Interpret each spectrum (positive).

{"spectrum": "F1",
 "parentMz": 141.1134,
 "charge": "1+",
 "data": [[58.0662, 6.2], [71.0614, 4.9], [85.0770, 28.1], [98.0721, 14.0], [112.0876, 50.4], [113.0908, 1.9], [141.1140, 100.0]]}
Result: Methenamine, C6H12N4, [M+H]+, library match (level 2). SMILES C1N2CN3CN1CN(C2)C3. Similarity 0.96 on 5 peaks. RT = 2 s

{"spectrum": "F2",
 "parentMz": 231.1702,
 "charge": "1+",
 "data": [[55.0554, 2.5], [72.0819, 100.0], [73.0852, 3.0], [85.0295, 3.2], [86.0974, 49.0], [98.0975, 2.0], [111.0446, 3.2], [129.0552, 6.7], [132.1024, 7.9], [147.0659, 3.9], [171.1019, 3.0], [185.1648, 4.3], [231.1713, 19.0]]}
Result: Neutral formula C11H22N2O3 ([M+H]+); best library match ValylIsoleucine, SMILES CCC(C)C(NC(=O)C(N)C(C)C)C(=O)O. Stereochemistry is not determined. Compound class: Organic acids and derivatives > Carboxylic acids and derivatives. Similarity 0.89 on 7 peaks. RT = 311 s

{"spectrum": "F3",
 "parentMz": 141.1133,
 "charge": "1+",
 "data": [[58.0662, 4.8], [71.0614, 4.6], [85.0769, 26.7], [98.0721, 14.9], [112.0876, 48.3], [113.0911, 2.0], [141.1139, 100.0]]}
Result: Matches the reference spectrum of Methenamine. Formula C6H12N4, ion [M+H]+, structure C1N2CN3CN1CN(C2)C3. Belongs to Organoheterocyclic compounds > Triazinanes. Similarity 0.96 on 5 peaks. RT = 34 s

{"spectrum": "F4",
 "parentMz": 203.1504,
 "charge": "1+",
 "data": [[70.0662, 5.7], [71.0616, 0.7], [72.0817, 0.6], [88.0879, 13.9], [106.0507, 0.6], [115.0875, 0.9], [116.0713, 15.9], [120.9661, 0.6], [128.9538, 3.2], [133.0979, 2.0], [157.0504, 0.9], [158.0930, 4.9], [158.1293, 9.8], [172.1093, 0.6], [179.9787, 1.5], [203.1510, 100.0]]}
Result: Putatively N,N-dimethylarginine (C8H18N4O2, [M+H]+): CN(C)C(N)=NCCCC(N)C(=O)O. Compound class: Organic acids and derivatives > Carboxylic acids and derivatives. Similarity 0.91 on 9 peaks. RT = 993 s

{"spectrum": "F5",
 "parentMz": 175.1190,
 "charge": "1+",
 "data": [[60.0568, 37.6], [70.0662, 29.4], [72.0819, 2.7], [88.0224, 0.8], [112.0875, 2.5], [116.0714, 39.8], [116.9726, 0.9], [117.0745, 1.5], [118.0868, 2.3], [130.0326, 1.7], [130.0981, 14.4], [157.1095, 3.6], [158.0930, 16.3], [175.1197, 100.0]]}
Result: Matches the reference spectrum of Arginine. Formula C6H14N4O2, ion [M+H]+, structure N=C(N)NCCCC(N)C(=O)O. Belongs to Organic acids and derivatives > Carboxylic acids and derivatives. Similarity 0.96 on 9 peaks. RT = 1259 s

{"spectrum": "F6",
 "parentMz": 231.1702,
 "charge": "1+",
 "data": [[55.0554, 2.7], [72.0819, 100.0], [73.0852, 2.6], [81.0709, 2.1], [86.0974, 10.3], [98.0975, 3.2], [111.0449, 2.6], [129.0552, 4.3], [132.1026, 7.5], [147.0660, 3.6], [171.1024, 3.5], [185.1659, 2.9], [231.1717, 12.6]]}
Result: [M+H]+ of ValylIsoleucine (C11H22N2O3); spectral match. CCC(C)C(NC(=O)C(N)C(C)C)C(=O)O A positional isomer or stereoisomer could give the same spectrum. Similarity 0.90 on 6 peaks. RT = 332 s

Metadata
Species: Avena barbata
Mass spectrometer: Q Exactive
Preparation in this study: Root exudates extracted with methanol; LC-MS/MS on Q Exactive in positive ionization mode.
This injection: extract: methanol; material: root exudate; time: 12 weeks; setting: hydroponic culture; method: positive mode, MS/MS, Q Exactive
Data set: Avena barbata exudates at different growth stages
Tags: Plant exudates, LCMS, Avena
